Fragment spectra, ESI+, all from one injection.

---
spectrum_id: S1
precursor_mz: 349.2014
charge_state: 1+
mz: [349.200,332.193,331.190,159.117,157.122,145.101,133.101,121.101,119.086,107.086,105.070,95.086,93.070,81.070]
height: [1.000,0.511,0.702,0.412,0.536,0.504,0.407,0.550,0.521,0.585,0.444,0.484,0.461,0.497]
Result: Likely formula C20H28O5 ([M+H]+, ion C20H29O5+). Retention time: 8.9 min.
Peak formulas, by exact mass: 81.070 C6H9+; 93.070 C7H9+; 95.086 C7H11+; 105.070 C8H9+; 107.086 C8H11+; 119.086 C9H11+; 121.101 C9H13+; 133.101 C10H13+; 145.101 C11H13+; 157.122 C9H17O2+; 159.117 C12H15+; 331.190 C20H27O4+ loss of H2O; 349.200 C20H29O5+ precursor

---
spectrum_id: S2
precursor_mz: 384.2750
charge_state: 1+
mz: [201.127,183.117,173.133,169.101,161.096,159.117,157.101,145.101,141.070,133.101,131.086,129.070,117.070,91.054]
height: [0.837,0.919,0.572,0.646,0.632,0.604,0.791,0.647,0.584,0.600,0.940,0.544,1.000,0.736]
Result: Ion formula C21H38NO5+; adduct and structure open. Retention time: 8.9 min.
Peak formulas, by exact mass: 91.054 C7H7+; 117.070 C9H9+; 129.070 C10H9+; 131.086 C10H11+; 133.101 C10H13+; 141.070 C11H9+; 145.101 C11H13+; 157.101 C12H13+; 159.117 C12H15+; 161.096 C11H13O+; 169.101 C13H13+; 173.133 C13H17+; 183.117 C14H15+; 201.127 C14H17O+

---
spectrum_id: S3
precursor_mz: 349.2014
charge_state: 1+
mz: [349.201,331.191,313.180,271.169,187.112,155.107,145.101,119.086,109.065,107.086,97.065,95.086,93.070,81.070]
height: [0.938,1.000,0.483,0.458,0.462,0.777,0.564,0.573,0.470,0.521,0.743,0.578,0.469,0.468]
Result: Likely formula C20H28O5 ([M+H]+, ion C20H29O5+). Retention time: 8.6 min.
Peak formulas, by exact mass: 81.070 C6H9+; 93.070 C7H9+; 95.086 C7H11+; 97.065 C6H9O+; 107.086 C8H11+; 109.065 C7H9O+; 119.086 C9H11+; 145.101 C11H13+; 155.107 C9H15O2+; 187.112 C13H15O+; 271.169 C18H23O2+ loss of C2H6O3; 313.180 C20H25O3+ loss of 2 H2O; 331.191 C20H27O4+ loss of H2O; 349.201 C20H29O5+ precursor

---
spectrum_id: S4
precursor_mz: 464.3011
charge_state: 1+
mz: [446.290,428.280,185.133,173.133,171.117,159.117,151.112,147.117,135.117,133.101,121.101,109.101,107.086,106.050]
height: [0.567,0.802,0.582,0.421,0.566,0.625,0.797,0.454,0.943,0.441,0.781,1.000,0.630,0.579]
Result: Ion formula C26H42NO6+; adduct and structure open. Retention time: 9.4 min.
Peak formulas, by exact mass: 106.050 C3H8NO3+; 107.086 C8H11+; 109.101 C8H13+; 121.101 C9H13+; 133.101 C10H13+; 135.117 C10H15+; 147.117 C11H15+; 151.112 C10H15O+; 159.117 C12H15+; 171.117 C13H15+; 173.133 C13H17+; 185.133 C14H17+; 428.280 C26H38NO4+ loss of 2 H2O; 446.290 C26H40NO5+ loss of H2O

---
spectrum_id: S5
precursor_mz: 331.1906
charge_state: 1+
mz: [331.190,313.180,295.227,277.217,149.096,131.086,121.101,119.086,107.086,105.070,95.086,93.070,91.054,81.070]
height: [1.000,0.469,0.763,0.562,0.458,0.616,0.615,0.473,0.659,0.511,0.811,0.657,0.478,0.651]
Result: Ion formula C20H27O4+; adduct and structure open. Retention time: 8.9 min.
Peak formulas, by exact mass: 81.070 C6H9+; 91.054 C7H7+; 93.070 C7H9+; 95.086 C7H11+; 105.070 C8H9+; 107.086 C8H11+; 119.086 C9H11+; 121.101 C9H13+; 131.086 C10H11+; 149.096 C10H13O+; 313.180 C20H25O3+ loss of H2O; 331.190 C20H27O4+ precursor

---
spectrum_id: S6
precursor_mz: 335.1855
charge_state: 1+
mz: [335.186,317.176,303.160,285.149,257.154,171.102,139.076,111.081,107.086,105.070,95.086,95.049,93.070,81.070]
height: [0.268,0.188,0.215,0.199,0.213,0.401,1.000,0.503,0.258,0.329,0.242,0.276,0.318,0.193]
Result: Ion formula C19H27O5+; adduct and structure open. Retention time: 9.3 min.
Peak formulas, by exact mass: 81.070 C6H9+; 93.070 C7H9+; 95.049 C6H7O+; 95.086 C7H11+; 105.070 C8H9+; 107.086 C8H11+; 111.081 C7H11O+; 139.076 C8H11O2+; 171.102 C9H15O3+; 257.154 C17H21O2+ loss of C2H6O3; 285.149 C18H21O3+ loss of CH6O2; 303.160 C18H23O4+ loss of CH4O; 317.176 C19H25O4+ loss of H2O; 335.186 C19H27O5+ precursor

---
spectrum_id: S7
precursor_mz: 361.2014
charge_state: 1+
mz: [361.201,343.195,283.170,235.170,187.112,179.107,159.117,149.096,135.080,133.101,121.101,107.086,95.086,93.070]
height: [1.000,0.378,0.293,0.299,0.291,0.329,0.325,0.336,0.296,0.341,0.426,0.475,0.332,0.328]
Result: Ion formula C21H29O5+; adduct and structure open. Retention time: 8.5 min.
Peak formulas, by exact mass: 93.070 C7H9+; 95.086 C7H11+; 107.086 C8H11+; 121.101 C9H13+; 133.101 C10H13+; 135.080 C9H11O+; 149.096 C10H13O+; 159.117 C12H15+; 179.107 C11H15O2+; 187.112 C13H15O+; 235.170 C15H23O2+; 283.170 C19H23O2+ loss of C2H6O3; 361.201 C21H29O5+ precursor

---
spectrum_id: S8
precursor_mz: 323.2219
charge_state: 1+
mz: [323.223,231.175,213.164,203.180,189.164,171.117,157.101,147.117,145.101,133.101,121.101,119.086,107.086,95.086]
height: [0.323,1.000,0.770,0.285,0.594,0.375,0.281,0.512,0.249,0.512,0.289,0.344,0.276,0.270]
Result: Ion formula C19H31O4+; adduct and structure open. Retention time: 9.2 min.
Peak formulas, by exact mass: 95.086 C7H11+; 107.086 C8H11+; 119.086 C9H11+; 121.101 C9H13+; 133.101 C10H13+; 145.101 C11H13+; 147.117 C11H15+; 157.101 C12H13+; 171.117 C13H15+; 189.164 C14H21+; 203.180 C15H23+; 213.164 C16H21+; 231.175 C16H23O+ loss of C3H8O3; 323.223 C19H31O4+ precursor

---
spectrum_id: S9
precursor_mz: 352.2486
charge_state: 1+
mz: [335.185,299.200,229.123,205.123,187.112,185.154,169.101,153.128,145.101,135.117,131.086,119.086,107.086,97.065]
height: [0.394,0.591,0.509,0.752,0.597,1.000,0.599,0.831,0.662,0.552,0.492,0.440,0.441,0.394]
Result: Likely formula C20H30O4 ([M+NH4]+, ion C20H34NO4+). Retention time: 9.3 min.
Peak formulas, by exact mass: 97.065 C6H9O+; 107.086 C8H11+; 119.086 C9H11+; 131.086 C10H11+; 135.117 C10H15+; 145.101 C11H13+; 153.128 C10H17O+; 169.101 C13H13+; 185.154 C11H21O2+; 187.112 C13H15O+; 205.123 C13H17O2+; 299.200 C20H27O2+ loss of 2 H2O + NH3

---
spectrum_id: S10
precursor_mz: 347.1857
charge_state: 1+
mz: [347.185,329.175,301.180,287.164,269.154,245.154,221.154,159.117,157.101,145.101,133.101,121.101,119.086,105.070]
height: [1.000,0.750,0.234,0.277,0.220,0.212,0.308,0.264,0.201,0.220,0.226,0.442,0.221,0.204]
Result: Ion formula C20H27O5+; adduct and structure open. Retention time: 8.5 min.
Peak formulas, by exact mass: 105.070 C8H9+; 119.086 C9H11+; 121.101 C9H13+; 133.101 C10H13+; 145.101 C11H13+; 157.101 C12H13+; 159.117 C12H15+; 221.154 C14H21O2+; 245.154 C16H21O2+; 269.154 C18H21O2+ loss of C2H6O3; 287.164 C18H23O3+ loss of C2H4O2; 301.180 C19H25O3+ loss of CH2O2; 329.175 C20H25O4+ loss of H2O; 347.185 C20H27O5+ precursor

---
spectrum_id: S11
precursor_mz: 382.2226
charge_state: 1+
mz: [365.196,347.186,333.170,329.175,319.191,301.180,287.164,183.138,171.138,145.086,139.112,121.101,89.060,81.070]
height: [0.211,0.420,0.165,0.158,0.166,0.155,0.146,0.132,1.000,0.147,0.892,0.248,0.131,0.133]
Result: Likely formula C20H28O6 ([M+NH4]+, ion C20H32NO6+). Retention time: 8.5 min.
Peak formulas, by exact mass: 81.070 C6H9+; 89.060 C4H9O2+; 121.101 C9H13+; 139.112 C9H15O+; 145.086 C7H13O3+; 171.138 C10H19O2+; 183.138 C11H19O2+; 287.164 C18H23O3+ loss of C2H9NO3; 301.180 C19H25O3+ loss of CH7NO3; 319.191 C19H27O4+ loss of CH5NO2; 329.175 C20H25O4+ loss of 2 H2O + NH3; 333.170 C19H25O5+ loss of CH7NO; 347.186 C20H27O5+ loss of H2O + NH3; 365.196 C20H29O6+ loss of NH3

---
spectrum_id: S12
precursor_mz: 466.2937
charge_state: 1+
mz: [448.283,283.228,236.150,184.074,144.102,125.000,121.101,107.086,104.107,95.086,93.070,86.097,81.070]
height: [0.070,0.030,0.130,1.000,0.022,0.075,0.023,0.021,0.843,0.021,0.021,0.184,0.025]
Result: LPC 14:1, C22H44NO7P, [M+H]+; lysophosphatidylcholine by its class-specific fragments. Retention time: 9.0 min.
Peak formulas, by exact mass: 86.097 C5H12N+; 104.107 C5H14NO+; 125.000 C2H6O4P+; 184.074 C5H15NO4P+; 448.283 C22H43NO6P+ loss of H2O

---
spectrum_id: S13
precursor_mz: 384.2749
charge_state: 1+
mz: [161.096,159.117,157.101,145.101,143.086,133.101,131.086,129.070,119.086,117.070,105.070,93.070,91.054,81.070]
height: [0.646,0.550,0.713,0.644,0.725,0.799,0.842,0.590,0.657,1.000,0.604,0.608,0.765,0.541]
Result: Ion formula C21H38NO5+; adduct and structure open. Retention time: 8.7 min.
Peak formulas, by exact mass: 81.070 C6H9+; 91.054 C7H7+; 93.070 C7H9+; 105.070 C8H9+; 117.070 C9H9+; 119.086 C9H11+; 129.070 C10H9+; 131.086 C10H11+; 133.101 C10H13+; 143.086 C11H11+; 145.101 C11H13+; 157.101 C12H13+; 159.117 C12H15+; 161.096 C11H13O+

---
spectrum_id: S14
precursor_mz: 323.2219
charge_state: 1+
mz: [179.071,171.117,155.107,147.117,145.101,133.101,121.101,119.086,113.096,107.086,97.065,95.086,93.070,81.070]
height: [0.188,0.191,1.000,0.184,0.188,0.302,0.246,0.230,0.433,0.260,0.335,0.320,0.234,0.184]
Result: Tentative composition C19H31O4+. Retention time: 9.3 min.
Peak formulas, by exact mass: 81.070 C6H9+; 93.070 C7H9+; 95.086 C7H11+; 97.065 C6H9O+; 107.086 C8H11+; 113.096 C7H13O+; 119.086 C9H11+; 121.101 C9H13+; 133.101 C10H13+; 145.101 C11H13+; 147.117 C11H15+; 155.107 C9H15O2+; 171.117 C13H15+; 179.071 C10H11O3+

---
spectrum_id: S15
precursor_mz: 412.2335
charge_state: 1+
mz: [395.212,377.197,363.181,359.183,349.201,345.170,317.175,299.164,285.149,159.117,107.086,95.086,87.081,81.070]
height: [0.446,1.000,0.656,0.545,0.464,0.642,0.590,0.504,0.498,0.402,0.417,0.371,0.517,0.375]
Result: Likely formula C21H30O7 ([M+NH4]+, ion C21H34NO7+). Retention time: 8.5 min.
Peak formulas, by exact mass: 81.070 C6H9+; 87.081 C5H11O+; 95.086 C7H11+; 107.086 C8H11+; 159.117 C12H15+; 285.149 C18H21O3+; 299.164 C19H23O3+; 317.175 C19H25O4+ loss of C2H9NO3; 345.170 C20H25O5+ loss of CH9NO2; 349.201 C20H29O5+ loss of CH5NO2; 363.181 C20H27O6+ loss of CH7NO; 377.197 C21H29O6+ loss of H2O + NH3

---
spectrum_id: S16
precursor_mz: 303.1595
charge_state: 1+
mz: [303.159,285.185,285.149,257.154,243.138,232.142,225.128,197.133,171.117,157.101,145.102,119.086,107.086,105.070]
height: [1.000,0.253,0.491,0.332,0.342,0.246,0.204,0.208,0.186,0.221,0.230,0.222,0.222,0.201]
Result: Ion formula C18H23O4+; adduct and structure open. Retention time: 8.6 min.
Peak formulas, by exact mass: 105.070 C8H9+; 107.086 C8H11+; 119.086 C9H11+; 145.102 C11H13+; 157.101 C12H13+; 171.117 C13H15+; 197.133 C15H17+; 225.128 C16H17O+ loss of C2H6O3; 243.138 C16H19O2+ loss of C2H4O2; 257.154 C17H21O2+ loss of CH2O2; 285.149 C18H21O3+ loss of H2O; 303.159 C18H23O4+ precursor

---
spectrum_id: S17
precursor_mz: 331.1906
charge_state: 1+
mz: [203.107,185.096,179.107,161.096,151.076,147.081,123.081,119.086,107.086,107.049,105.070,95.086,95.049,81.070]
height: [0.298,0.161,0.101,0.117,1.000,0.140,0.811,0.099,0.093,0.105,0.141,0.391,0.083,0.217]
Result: Ion formula C20H27O4+; adduct and structure open. Retention time: 9.1 min.
Peak formulas, by exact mass: 81.070 C6H9+; 95.049 C6H7O+; 95.086 C7H11+; 105.070 C8H9+; 107.049 C7H7O+; 107.086 C8H11+; 119.086 C9H11+; 123.081 C8H11O+; 147.081 C10H11O+; 151.076 C9H11O2+; 161.096 C11H13O+; 179.107 C11H15O2+; 185.096 C13H13O+; 203.107 C13H15O2+

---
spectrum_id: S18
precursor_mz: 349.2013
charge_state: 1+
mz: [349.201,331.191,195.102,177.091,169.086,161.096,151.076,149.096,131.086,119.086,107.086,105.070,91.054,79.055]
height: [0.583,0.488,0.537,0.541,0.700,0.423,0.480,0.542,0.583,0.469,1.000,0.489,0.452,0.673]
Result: Likely formula C20H28O5 ([M+H]+, ion C20H29O5+). Retention time: 9.1 min.
Peak formulas, by exact mass: 79.055 C6H7+; 91.054 C7H7+; 105.070 C8H9+; 107.086 C8H11+; 119.086 C9H11+; 131.086 C10H11+; 149.096 C10H13O+; 151.076 C9H11O2+; 161.096 C11H13O+; 169.086 C9H13O3+; 177.091 C11H13O2+; 195.102 C11H15O3+; 331.191 C20H27O4+ loss of H2O; 349.201 C20H29O5+ precursor

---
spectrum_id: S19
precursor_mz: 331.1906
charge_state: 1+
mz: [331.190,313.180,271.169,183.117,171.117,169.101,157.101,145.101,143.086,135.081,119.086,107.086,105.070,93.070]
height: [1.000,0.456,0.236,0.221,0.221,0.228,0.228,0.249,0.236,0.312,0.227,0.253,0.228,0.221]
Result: Ion formula C20H27O4+; adduct and structure open. Retention time: 8.7 min.
Peak formulas, by exact mass: 93.070 C7H9+; 105.070 C8H9+; 107.086 C8H11+; 119.086 C9H11+; 135.081 C9H11O+; 143.086 C11H11+; 145.101 C11H13+; 157.101 C12H13+; 169.101 C13H13+; 171.117 C13H15+; 183.117 C14H15+; 271.169 C18H23O2+ loss of C2H4O2; 313.180 C20H25O3+ loss of H2O; 331.190 C20H27O4+ precursor

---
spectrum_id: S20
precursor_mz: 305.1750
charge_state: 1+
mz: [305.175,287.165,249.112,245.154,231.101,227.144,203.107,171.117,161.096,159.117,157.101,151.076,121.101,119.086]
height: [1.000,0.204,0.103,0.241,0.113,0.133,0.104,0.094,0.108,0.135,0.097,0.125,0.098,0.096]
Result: Ion formula C18H25O4+; adduct and structure open. Retention time: 9.3 min.
Peak formulas, by exact mass: 119.086 C9H11+; 121.101 C9H13+; 151.076 C9H11O2+; 157.101 C12H13+; 159.117 C12H15+; 161.096 C11H13O+; 171.117 C13H15+; 203.107 C13H15O2+; 227.144 C16H19O+ loss of C2H6O3; 231.101 C14H15O3+ loss of C4H10O; 245.154 C16H21O2+ loss of C2H4O2; 249.112 C14H17O4+ loss of C4H8; 287.165 C18H23O3+ loss of H2O; 305.175 C18H25O4+ precursor

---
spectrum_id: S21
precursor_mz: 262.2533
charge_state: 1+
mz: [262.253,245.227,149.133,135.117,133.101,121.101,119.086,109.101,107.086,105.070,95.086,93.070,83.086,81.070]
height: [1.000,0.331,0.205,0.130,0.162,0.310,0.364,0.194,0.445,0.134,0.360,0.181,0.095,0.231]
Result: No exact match. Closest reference: FA 18:2 ([M+H-H2O]+ 263.2369), shifted by -0.9840 (+HN -O). Ion formula C18H32N+. Suggests O replaced by NH (such as acid to amide). The formula is firmer than the structure. Retention time: 8.9 min.
Peak formulas, by exact mass: 81.070 C6H9+; 83.086 C6H11+; 93.070 C7H9+; 95.086 C7H11+; 105.070 C8H9+; 107.086 C8H11+; 109.101 C8H13+; 119.086 C9H11+; 121.101 C9H13+; 133.101 C10H13+; 135.117 C10H15+; 149.133 C11H17+; 245.227 C18H29+ loss of NH3; 262.253 C18H32N+ precursor

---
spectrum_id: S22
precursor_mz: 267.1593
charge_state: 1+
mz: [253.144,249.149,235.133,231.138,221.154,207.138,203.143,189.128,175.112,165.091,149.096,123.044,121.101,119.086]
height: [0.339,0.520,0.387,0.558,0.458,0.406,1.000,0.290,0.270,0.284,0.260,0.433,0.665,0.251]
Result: Ion formula C15H23O4+; adduct and structure open. Retention time: 8.6 min.
Peak formulas, by exact mass: 119.086 C9H11+; 121.101 C9H13+; 123.044 C7H7O2+; 149.096 C10H13O+; 165.091 C10H13O2+; 175.112 C12H15O+ loss of C3H8O3; 189.128 C13H17O+ loss of C2H6O3; 203.143 C14H19O+ loss of CH2O2 + H2O; 207.138 C13H19O2+ loss of C2H4O2; 221.154 C14H21O2+ loss of CH2O2; 231.138 C15H19O2+ loss of 2 H2O; 235.133 C14H19O3+ loss of CH4O; 249.149 C15H21O3+ loss of H2O; 253.144 C14H21O4+ loss of CH2

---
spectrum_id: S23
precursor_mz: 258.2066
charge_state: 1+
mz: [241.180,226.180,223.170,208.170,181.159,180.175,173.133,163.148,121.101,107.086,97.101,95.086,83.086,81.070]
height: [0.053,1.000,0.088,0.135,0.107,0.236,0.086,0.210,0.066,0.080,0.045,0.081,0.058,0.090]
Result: Ion formula C14H28NO3+; adduct and structure open. Class: Fatty Acyls. Retention time: 9.0 min.
Peak formulas, by exact mass: 81.070 C6H9+; 83.086 C6H11+; 95.086 C7H11+; 97.101 C7H13+; 107.086 C8H11+; 121.101 C9H13+; 163.148 C12H19+ loss of C2H9NO3; 173.133 C13H17+ loss of CH11NO3; 180.175 C12H22N+ loss of C2H6O3; 181.159 C12H21O+ loss of C2H7NO2; 208.170 C13H22NO+ loss of CH6O2; 223.170 C14H23O2+ loss of H2O + NH3; 226.180 C13H24NO2+ loss of CH4O; 241.180 C14H25O3+ loss of NH3

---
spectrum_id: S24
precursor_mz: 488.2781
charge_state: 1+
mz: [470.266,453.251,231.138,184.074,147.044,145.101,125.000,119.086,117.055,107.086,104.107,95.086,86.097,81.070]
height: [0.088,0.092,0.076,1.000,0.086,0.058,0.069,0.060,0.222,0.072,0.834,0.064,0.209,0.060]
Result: Fragments are those of a lysophosphatidylcholine. Mass fits LPC 16:4, C24H42NO7P, as [M+H]+. The chain is known only by its carbons and double bonds. Retention time: 8.6 min.
Peak formulas, by exact mass: 81.070 C6H9+; 86.097 C5H12N+; 95.086 C7H11+; 104.107 C5H14NO+; 107.086 C8H11+; 117.055 C5H9O3+; 119.086 C9H11+; 125.000 C2H6O4P+; 145.101 C11H13+; 147.044 C9H7O2+; 184.074 C5H15NO4P+; 231.138 C15H19O2+; 470.266 C24H41NO6P+ loss of H2O

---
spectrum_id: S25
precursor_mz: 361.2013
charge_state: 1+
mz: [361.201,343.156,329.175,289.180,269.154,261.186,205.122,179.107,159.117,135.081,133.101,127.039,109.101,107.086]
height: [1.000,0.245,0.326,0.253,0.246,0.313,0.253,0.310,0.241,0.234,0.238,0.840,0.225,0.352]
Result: Ion formula C21H29O5+; adduct and structure open. Retention time: 8.6 min.
Peak formulas, by exact mass: 107.086 C8H11+; 109.101 C8H13+; 127.039 C6H7O3+; 133.101 C10H13+; 135.081 C9H11O+; 159.117 C12H15+; 179.107 C11H15O2+; 205.122 C13H17O2+; 261.186 C17H25O2+; 269.154 C18H21O2+ loss of C3H8O3; 289.180 C18H25O3+ loss of C3H4O2; 329.175 C20H25O4+ loss of CH4O; 361.201 C21H29O5+ precursor

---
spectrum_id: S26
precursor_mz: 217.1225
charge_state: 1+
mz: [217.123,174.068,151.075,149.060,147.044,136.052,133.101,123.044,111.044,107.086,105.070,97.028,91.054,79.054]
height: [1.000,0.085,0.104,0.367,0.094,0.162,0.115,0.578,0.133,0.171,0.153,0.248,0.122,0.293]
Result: Ion formula C14H17O2+; adduct and structure open. Retention time: 9.3 min.
Peak formulas, by exact mass: 79.054 C6H7+; 91.054 C7H7+; 97.028 C5H5O2+; 105.070 C8H9+; 107.086 C8H11+; 111.044 C6H7O2+; 123.044 C7H7O2+ loss of C7H10; 133.101 C10H13+ loss of C4H4O2; 136.052 C8H8O2+•; 147.044 C9H7O2+ loss of C5H10; 149.060 C9H9O2+ loss of C5H8; 151.075 C9H11O2+ loss of C5H6; 174.068 C11H10O2+•; 217.123 C14H17O2+ precursor

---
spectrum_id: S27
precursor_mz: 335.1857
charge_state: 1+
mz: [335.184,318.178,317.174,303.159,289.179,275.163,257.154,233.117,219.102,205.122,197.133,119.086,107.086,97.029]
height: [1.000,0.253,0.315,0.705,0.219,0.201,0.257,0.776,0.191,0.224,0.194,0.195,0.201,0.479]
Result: Ion formula C19H27O5+; adduct and structure open. Retention time: 8.5 min.
Peak formulas, by exact mass: 97.029 C5H5O2+; 107.086 C8H11+; 119.086 C9H11+; 197.133 C15H17+; 205.122 C13H17O2+; 219.102 C13H15O3+; 233.117 C14H17O3+; 257.154 C17H21O2+ loss of C2H6O3; 289.179 C18H25O3+ loss of CH2O2; 303.159 C18H23O4+ loss of CH4O; 335.184 C19H27O5+ precursor

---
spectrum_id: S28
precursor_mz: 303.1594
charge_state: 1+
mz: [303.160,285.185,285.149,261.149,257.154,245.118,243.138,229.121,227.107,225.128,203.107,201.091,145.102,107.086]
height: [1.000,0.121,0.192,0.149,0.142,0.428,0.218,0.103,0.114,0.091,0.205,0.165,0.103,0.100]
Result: Ion formula C18H23O4+; adduct and structure open. Retention time: 8.7 min.
Peak formulas, by exact mass: 107.086 C8H11+; 145.102 C11H13+; 201.091 C13H13O2+; 203.107 C13H15O2+; 225.128 C16H17O+ loss of C2H6O3; 227.107 C15H15O2+ loss of C3H8O2; 243.138 C16H19O2+ loss of C2H4O2; 245.118 C15H17O3+ loss of C3H6O; 257.154 C17H21O2+ loss of CH2O2; 261.149 C16H21O3+ loss of C2H2O; 285.149 C18H21O3+ loss of H2O; 303.160 C18H23O4+ precursor

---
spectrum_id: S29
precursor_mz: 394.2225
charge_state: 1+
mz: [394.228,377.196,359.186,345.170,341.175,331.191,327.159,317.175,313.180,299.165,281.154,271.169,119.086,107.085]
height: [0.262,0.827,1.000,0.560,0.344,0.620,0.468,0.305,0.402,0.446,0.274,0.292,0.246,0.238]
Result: Likely formula C21H28O6 ([M+NH4]+, ion C21H32NO6+). Retention time: 8.5 min.
Peak formulas, by exact mass: 107.085 C8H11+; 119.086 C9H11+; 271.169 C18H23O2+; 281.154 C19H21O2+; 299.165 C19H23O3+ loss of C2H9NO3; 313.180 C20H25O3+ loss of CH7NO3; 317.175 C19H25O4+ loss of C2H7NO2; 327.159 C20H23O4+ loss of CH9NO2; 331.191 C20H27O4+ loss of CH5NO2; 341.175 C21H25O4+ loss of 2 H2O + NH3; 345.170 C20H25O5+ loss of CH7NO; 359.186 C21H27O5+ loss of H2O + NH3; 377.196 C21H29O6+ loss of NH3

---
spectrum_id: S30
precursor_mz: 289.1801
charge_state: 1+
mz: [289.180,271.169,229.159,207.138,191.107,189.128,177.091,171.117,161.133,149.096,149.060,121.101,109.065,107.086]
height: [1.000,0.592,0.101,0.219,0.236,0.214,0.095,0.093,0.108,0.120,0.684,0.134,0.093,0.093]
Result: Ion formula C18H25O3+; adduct and structure open. Retention time: 8.9 min.
Peak formulas, by exact mass: 107.086 C8H11+; 109.065 C7H9O+; 121.101 C9H13+; 149.060 C9H9O2+; 149.096 C10H13O+; 161.133 C12H17+; 171.117 C13H15+; 177.091 C11H13O2+; 189.128 C13H17O+; 191.107 C12H15O2+ loss of C6H10O; 207.138 C13H19O2+ loss of C5H6O; 229.159 C16H21O+ loss of C2H4O2; 271.169 C18H23O2+ loss of H2O; 289.180 C18H25O3+ precursor

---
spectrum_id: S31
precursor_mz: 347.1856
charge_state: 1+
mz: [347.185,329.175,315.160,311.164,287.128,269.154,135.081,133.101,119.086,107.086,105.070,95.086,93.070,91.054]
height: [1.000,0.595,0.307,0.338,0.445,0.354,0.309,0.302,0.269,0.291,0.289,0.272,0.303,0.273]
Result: Ion formula C20H27O5+; adduct and structure open. Retention time: 8.7 min.
Peak formulas, by exact mass: 91.054 C7H7+; 93.070 C7H9+; 95.086 C7H11+; 105.070 C8H9+; 107.086 C8H11+; 119.086 C9H11+; 133.101 C10H13+; 135.081 C9H11O+; 269.154 C18H21O2+ loss of C2H6O3; 287.128 C17H19O4+ loss of C3H8O; 311.164 C20H23O3+ loss of 2 H2O; 315.160 C19H23O4+ loss of CH4O; 329.175 C20H25O4+ loss of H2O; 347.185 C20H27O5+ precursor

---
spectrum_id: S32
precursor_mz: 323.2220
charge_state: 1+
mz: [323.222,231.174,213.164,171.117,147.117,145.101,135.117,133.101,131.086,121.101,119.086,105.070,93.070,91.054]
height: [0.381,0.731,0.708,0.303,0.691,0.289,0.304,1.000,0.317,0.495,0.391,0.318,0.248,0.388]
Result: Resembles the [M+H]+ spectrum of Dihydrotestosterone (CC12CCC3C(CCC4CC(=O)CCC43C)C1CCC2O, m/z 291.2319); the precursor differs by +O2. So [M+H]+ of C19H30O4. The formula is firmer than the structure. Retention time: 9.1 min.
Peak formulas, by exact mass: 91.054 C7H7+; 93.070 C7H9+; 105.070 C8H9+; 119.086 C9H11+; 121.101 C9H13+; 131.086 C10H11+; 133.101 C10H13+; 135.117 C10H15+; 145.101 C11H13+; 147.117 C11H15+; 171.117 C13H15+; 213.164 C16H21+; 323.222 C19H31O4+ precursor

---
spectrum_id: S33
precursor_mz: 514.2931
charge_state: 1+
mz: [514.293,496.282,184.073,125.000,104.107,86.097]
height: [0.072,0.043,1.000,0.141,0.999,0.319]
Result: Level 3: LPC 18:5 | C26H44NO7P | [M+H]+. Retention time: 9.2 min.
Peak formulas, by exact mass: 86.097 C5H12N+; 104.107 C5H14NO+; 125.000 C2H6O4P+; 184.073 C5H15NO4P+; 496.282 C26H43NO6P+ loss of H2O; 514.293 C26H45NO7P+ precursor

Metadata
Source given for the study: Ocean Environmental Samples
Mass spectrometer: Q Exactive
Method: Q Exactive
Data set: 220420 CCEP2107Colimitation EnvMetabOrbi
